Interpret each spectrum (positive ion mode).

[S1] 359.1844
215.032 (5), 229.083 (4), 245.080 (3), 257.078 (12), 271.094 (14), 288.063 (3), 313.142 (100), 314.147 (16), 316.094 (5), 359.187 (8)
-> Likely formula C21H26O5 ([M+H]+, ion C21H27O5+). (p = 0.96). RT = 8.1 min.
Assigned peaks: 215.032 C12H7O4+; 229.083 C14H13O3+; 257.078 C15H13O4+; 271.094 C16H15O4+ (loss of C5H12O); 313.142 C19H21O4+ (loss of C2H6O); 359.187 precursor

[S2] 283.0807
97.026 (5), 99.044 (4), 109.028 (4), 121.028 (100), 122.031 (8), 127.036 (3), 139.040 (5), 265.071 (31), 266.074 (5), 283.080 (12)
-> Composition C13H15O7+; not identified further. (p = 1.00). RT = 2.3 min.
Assigned peaks: 121.028 C7H5O2+; 265.071 C13H13O6+ (loss of H2O)

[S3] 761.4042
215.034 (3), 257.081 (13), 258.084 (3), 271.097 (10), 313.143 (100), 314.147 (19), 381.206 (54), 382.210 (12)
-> Composition C48H57O8+; not identified further. Likely class: Coumarins and derivatives. (p = 0.98). RT = 9.3 min.
Assigned peaks: 257.081 C15H13O4+; 271.097 C16H15O4+; 313.143 C19H21O4+; 381.206 C24H29O4+

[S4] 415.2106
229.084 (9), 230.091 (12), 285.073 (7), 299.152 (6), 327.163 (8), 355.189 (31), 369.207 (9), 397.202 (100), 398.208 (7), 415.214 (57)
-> Composition C24H31O6+; not identified further. (p = 0.91). RT = 7.5 min.
Assigned peaks: 229.084 C14H13O3+; 285.073 C16H13O5+; 355.189 C22H27O4+ (loss of C2H4O2); 369.207 C23H29O4+ (loss of CH2O2); 397.202 C24H29O5+ (loss of H2O); 415.214 precursor

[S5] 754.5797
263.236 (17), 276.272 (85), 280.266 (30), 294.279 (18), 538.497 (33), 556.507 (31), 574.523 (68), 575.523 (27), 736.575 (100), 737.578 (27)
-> [M+H]+ of HexCer 37:3;O3, C43H79NO9. (p = 0.91). RT = 12.5 min.
Assigned peaks: 263.236 C18H31O+; 294.279 C19H36NO+; 556.507 C37H66NO2+; 575.523 C34H71O6+; 736.575 C43H78NO8+ (loss of H2O)

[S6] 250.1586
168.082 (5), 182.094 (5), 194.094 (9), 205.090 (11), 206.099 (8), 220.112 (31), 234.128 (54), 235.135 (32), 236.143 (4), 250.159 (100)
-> Composition C18H20N+; not identified further. (p = 1.00). RT = 9.1 min.
Assigned peaks: 194.094 C14H12N+ (loss of C4H8); 220.112 C16H14N+ (loss of C2H6); 234.128 C17H16N+ (loss of CH4); 236.143 C17H18N+ (loss of CH2); 250.159 precursor

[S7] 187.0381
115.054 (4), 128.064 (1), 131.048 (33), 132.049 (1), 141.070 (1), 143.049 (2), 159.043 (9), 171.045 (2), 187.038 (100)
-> Likely formula C11H6O3 ([M+H]+, ion C11H7O3+). Likely class: Coumarins and derivatives. (p = 0.95). RT = 5.5 min.
Assigned peaks: 115.054 C9H7+ (loss of C2O3); 131.048 C9H7O+ (loss of C2O2); 143.049 C10H7O+ (loss of CO2); 159.043 C10H7O2+ (loss of CO); 187.038 precursor

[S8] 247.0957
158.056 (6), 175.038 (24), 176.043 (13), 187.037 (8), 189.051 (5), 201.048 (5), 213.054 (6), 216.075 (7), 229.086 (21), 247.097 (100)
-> Composition C14H15O4+; not identified further. (p = 1.00). RT = 3.3 min.
Assigned peaks: 175.038 C10H7O3+ (loss of C4H8O); 187.037 C11H7O3+ (loss of C3H8O); 213.054 C13H9O3+ (loss of CH6O); 229.086 C14H13O3+ (loss of H2O); 247.097 precursor
Ranked candidates for C14H14O4 [M+H]+: Aegelinol, CC1(C)Oc2cc3oc(=O)ccc3cc2CC1O 18%; Marmesin, CC(C)(O)C1Cc2cc3ccc(=O)oc3cc2O1 9%; CC1(C)Oc2ccc3ccc(=O)oc3c2CC1O 8%; none of these 65%

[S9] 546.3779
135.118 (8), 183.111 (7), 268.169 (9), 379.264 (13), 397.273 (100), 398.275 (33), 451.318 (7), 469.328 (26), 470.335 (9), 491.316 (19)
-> Likely formula C32H48O6 ([M+NH4]+, ion C32H52NO6+). (p = 0.93). RT = 7.6 min.
Assigned peaks: 135.118 C10H15+; 268.169 C18H22NO+; 397.273 C26H37O3+; 451.318 C30H43O3+ (loss of C2H9NO3); 469.328 C30H45O4+ (loss of C2H7NO2)

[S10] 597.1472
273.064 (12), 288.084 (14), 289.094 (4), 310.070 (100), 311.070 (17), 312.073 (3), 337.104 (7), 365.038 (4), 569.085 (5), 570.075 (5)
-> Composition C30H26N2NaO10+; not identified further. (p = 0.96). RT = 4.2 min

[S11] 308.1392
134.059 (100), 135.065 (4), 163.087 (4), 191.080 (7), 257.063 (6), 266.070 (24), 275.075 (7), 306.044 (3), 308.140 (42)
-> Likely formula C18H17N3O2 ([M+H]+, ion C18H18N3O2+). (p = 0.95). RT = 4.7 min.
Assigned peaks: 134.059 C8H8NO+; 191.080 C10H11N2O2+; 308.140 precursor
Ranked candidates for C18H17N3O2 [M+H]+: Anitrazafen, COc1ccc(-c2nnc(C)nc2-c2ccc(OC)cc2)cc1 37%; CNc1ccccc1C(=O)NCC(=O)c1c[nH]c2ccccc12 (in silico) 7%; none of these 56%

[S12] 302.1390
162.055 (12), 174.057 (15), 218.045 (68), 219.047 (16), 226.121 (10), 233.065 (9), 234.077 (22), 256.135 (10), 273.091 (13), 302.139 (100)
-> Composition C17H20NO4+; not identified further. (p = 0.98). RT = 3.3 min.
Assigned peaks: 162.055 C9H8NO2+; 218.045 C11H8NO4+ (loss of C6H12); 226.121 C15H16NO+ (loss of C2H4O3); 234.077 C12H12NO4+ (loss of C5H8); 302.139 precursor

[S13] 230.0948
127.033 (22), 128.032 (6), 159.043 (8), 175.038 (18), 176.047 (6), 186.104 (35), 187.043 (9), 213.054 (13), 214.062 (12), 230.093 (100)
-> Composition C9H16N3O2S+; not identified further. (p = 1.00). RT = 2.3 min.
Assigned peaks: 127.033 C5H7N2S+; 176.047 C5H10N3O2S+ (loss of C4H6); 186.104 C8H16N3S+ (loss of CO2); 214.062 C8H12N3O2S+ (loss of CH4); 230.093 precursor

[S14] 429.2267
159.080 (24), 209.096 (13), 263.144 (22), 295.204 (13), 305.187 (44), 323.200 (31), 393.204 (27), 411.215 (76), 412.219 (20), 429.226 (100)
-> Composition C25H33O6+; not identified further. (p = 0.99). RT = 4.7 min.
Assigned peaks: 159.080 C11H11O+; 209.096 C15H13O+; 263.144 C19H19O+; 295.204 C21H27O+; 305.187 C22H25O+; 323.200 C22H27O2+; 393.204 C25H29O4+ (loss of 2 H2O); 411.215 C25H31O5+ (loss of H2O); 429.226 precursor

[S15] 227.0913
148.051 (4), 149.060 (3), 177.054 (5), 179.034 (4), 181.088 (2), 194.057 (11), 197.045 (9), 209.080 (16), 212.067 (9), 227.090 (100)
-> Composition C11H15O5+; not identified further. Likely class: Organooxygen compounds. (p = 1.00). RT = 4.1 min.
Assigned peaks: 149.060 C9H9O2+ (loss of C2H6O3); 177.054 C10H9O3+ (loss of CH6O2); 179.034 C9H7O4+ (loss of C2H8O); 197.045 C9H9O5+ (loss of C2H6); 209.080 C11H13O4+ (loss of H2O); 227.090 precursor

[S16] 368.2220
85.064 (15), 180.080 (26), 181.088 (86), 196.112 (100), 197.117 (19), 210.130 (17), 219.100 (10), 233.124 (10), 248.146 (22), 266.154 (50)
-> Composition C23H30NO3+; not identified further. (p = 0.99). RT = 8.5 min.
Assigned peaks: 85.064 C5H9O+; 180.080 C13H10N+; 196.112 C14H14N+; 219.100 C13H15O3+; 266.154 C18H20NO+

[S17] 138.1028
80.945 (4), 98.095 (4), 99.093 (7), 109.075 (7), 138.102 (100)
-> Likely formula C7H11N3 ([M+H]+, ion C7H12N3+). (p = 0.92). RT = 14.5 min.
Assigned peaks: 98.095 C6H12N+ (loss of CN2); 99.093 C5H11N2+ (loss of C2HN); 109.075 C6H9N2+ (loss of CH3N); 138.102 precursor
Ranked candidates for C7H11N3 [M+H]+: 3-methyl-4,5,6,7-tetrahydropyrazolo[1,5-c]pyrimidine, Cc1cnn2c1CCNC2 13%; 1-methyl-4,5,6,7-tetrahydropyrazolo[5,4-c]pyridine, Cn1ncc2c1CNCC2 4%; 7-methyl-4,5,6,7-tetrahydro-3H-imidazo[4,5-c]pyridine, CC1CNCc2[nH]cnc21 3%; none of these 80%

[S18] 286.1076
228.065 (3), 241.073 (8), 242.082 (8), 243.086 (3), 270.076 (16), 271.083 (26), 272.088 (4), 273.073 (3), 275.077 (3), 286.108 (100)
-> Likely formula C16H15NO4 ([M+H]+, ion C16H16NO4+). (p = 0.95). RT = 6.2 min.
Assigned peaks: 228.065 C13H10NO3+ (loss of C3H6O); 242.082 C14H12NO3+ (loss of C2H4O); 270.076 C15H12NO4+ (loss of CH4); 286.108 precursor

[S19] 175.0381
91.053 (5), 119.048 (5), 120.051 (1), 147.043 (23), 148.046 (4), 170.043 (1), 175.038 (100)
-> Composition C10H7O3+; not identified further. (p = 1.00). RT = 5.5 min.
Assigned peaks: 91.053 C7H7+ (loss of C3O3); 119.048 C8H7O+ (loss of C2O2); 147.043 C9H7O2+ (loss of CO); 175.038 precursor

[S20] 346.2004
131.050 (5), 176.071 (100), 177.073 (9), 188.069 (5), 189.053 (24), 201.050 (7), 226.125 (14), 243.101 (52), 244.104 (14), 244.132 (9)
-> Composition C20H28NO4+; not identified further. (p = 1.00). RT = 7.2 min.
Assigned peaks: 176.071 C10H10NO2+; 188.069 C11H10NO2+; 189.053 C11H9O3+; 243.101 C15H15O3+; 244.132 C15H18NO2+

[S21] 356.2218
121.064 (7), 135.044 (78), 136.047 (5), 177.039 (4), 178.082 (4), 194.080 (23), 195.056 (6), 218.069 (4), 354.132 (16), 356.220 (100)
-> Composition C22H30NO3+; not identified further. (p = 0.93). RT = 6.9 min.
Assigned peaks: 121.064 C8H9O+; 135.044 C8H7O2+; 194.080 C10H12NO3+; 356.220 precursor

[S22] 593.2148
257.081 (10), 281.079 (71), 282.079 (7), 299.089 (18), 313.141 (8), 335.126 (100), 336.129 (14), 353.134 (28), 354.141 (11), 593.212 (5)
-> Likely formula C34H34O8 ([M+Na]+, ion C34H34NaO8+). (p = 0.91). RT = 7.0 min.
Assigned peaks: 257.081 C15H13O4+; 353.134 C19H22NaO5+; 593.212 precursor

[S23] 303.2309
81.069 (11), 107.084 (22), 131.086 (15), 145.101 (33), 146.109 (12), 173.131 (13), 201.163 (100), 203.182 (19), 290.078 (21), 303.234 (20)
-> Composition C20H31O2+; not identified further. (p = 0.95). RT = 7.9 min.
Assigned peaks: 81.069 C6H9+; 107.084 C8H11+; 131.086 C10H11+; 145.101 C11H13+; 173.131 C13H17+; 201.163 C15H21+; 303.234 precursor

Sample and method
Sample origin: Citrus sinensis
MS platform: maXis 4G
Preparation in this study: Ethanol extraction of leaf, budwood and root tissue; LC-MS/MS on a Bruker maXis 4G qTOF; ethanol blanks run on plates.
Sample: strain: Valencia scion; extract: ethanol; material: Roots; disease rating: 5; health: Sick; genotype: rootstock Swingle; setting: orchard grove
Dataset: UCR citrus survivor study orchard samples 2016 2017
